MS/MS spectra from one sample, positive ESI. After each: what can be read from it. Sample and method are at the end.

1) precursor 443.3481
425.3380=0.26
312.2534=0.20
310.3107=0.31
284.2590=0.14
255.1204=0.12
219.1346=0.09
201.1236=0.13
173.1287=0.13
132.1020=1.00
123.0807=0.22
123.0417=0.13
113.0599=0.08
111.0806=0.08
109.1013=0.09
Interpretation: Tentative composition C24H47N2O5+. Likely class: Carboxylic acids and derivatives. (p = 0.83). It comes off at 7.8 min.
Peak assignments: 109.1013: C8H13+; 111.0806: C7H11O+; 113.0599: C6H9O2+; 123.0807: C8H11O+; 132.1020: C6H14NO2+; 173.1287: C8H17N2O2+; 201.1236: C9H17N2O3+; 219.1346: C9H19N2O4+; 284.2590: C17H34NO2+; 310.3107: C20H40NO+; 312.2534: C18H34NO3+; 425.3380: C24H45N2O4+

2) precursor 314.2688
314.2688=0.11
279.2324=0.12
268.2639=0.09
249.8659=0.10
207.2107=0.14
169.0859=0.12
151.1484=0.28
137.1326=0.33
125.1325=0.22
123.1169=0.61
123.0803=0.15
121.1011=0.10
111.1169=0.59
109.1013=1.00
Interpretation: Composition C18H36NO3+; not identified further. (p = 1.00). It comes off at 7.8 min.
Peak assignments: 109.1013: C8H13+; 111.1169: C8H15+; 121.1011: C9H13+; 123.0803: C8H11O+; 123.1169: C9H15+; 125.1325: C9H17+; 137.1326: C10H17+; 151.1484: C11H19+; 169.0859: C9H13O3+; 207.2107: C15H27+; 268.2639: C17H34NO+; 279.2324: C18H31O2+; 314.2688: C18H36NO3+ precursor

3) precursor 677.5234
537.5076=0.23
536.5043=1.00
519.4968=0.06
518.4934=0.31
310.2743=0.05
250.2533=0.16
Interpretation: Ion C36H74N2O7P+, likely [M+H]+ of C36H73N2O7P; structure open. Likely class: Organic phosphoric acids and derivatives. (p = 0.99). It comes off at 7.9 min.
Peak assignments: 250.2533: C17H32N+; 310.2743: C19H36NO2+; 518.4934: C34H64NO2+; 536.5043: C34H66NO3+

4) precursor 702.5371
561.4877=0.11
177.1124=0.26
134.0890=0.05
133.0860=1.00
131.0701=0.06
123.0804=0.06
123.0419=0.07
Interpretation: Ion C35H76NO12+, likely [M+NH4]+ of C35H72O12; structure open. Likely class: Organooxygen compounds. (p = 0.93). It comes off at 8.0 min.
Candidates for C35H72O12 [M+NH4]+, with the chance of each: CCCCCCCCCCCCCOCCOCCOCCOCCOCCOCCOCCOCCOCCOCCOCCO: 0.26; CC(C)CCCCCCCCCCOCCOCCOCCOCCOCCOCCOCCOCCOCCOCCOCCO: 0.11; something else: 0.63
Peak assignments: 123.0804: C8H11O+; 131.0701: C6H11O3+; 133.0860: C6H13O3+; 177.1124: C8H17O4+

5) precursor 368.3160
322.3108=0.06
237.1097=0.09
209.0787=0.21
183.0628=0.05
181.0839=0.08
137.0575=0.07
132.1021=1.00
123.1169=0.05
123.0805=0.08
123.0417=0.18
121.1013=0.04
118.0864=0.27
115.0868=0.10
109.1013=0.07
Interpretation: Ion C22H42NO3+, likely [M+H]+ of C22H41NO3; structure open. (p = 0.90). It comes off at 8.2 min.
Peak assignments: 109.1013: C8H13+; 118.0864: C5H12NO2+; 121.1013: C9H13+; 123.0805: C8H11O+; 123.1169: C9H15+; 132.1021: C6H14NO2+; 322.3108: C21H40NO+

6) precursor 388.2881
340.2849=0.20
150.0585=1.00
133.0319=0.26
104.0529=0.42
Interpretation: C21H41NO3S, [M+H]+: Met-C16:0 or an isomer (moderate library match). CCCCCCCCCCCCCCCC(=O)NC(CCSC)C(=O)O Chain isomers are possible. It comes off at 8.3 min.
Peak assignments: 104.0529: C4H10NS+; 133.0319: C5H9O2S+; 150.0585: C5H12NO2S+; 340.2849: C20H38NO3+

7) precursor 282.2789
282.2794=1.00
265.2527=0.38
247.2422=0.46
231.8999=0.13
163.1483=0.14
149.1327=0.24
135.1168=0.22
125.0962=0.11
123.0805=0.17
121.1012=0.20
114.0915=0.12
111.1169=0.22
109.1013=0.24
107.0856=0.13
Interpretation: Level 3: C18H35NO | [M+H]+ | FA 18:1 amide or isomer. Class: fatty acid amide. It comes off at 8.3 min.
Peak assignments: 107.0856: C8H11+; 109.1013: C8H13+; 111.1169: C8H15+; 114.0915: C6H12NO+; 121.1012: C9H13+; 125.0962: C8H13O+; 135.1168: C10H15+; 149.1327: C11H17+; 247.2422: C18H31+; 265.2527: C18H33O+; 282.2794: C18H36NO+ precursor

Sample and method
Species: Streptomyces sp. BK438
MS platform: Q Exactive
Study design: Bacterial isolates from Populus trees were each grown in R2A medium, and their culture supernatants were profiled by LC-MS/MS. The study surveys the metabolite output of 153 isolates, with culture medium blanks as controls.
Medium: R2A
Method: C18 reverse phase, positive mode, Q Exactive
Strain: Streptomyces sp. BK438
Material: culture supernatant
Extract: methanol-water (1:1)
Data set: Populus trees 153 microbial isolates
MassIVE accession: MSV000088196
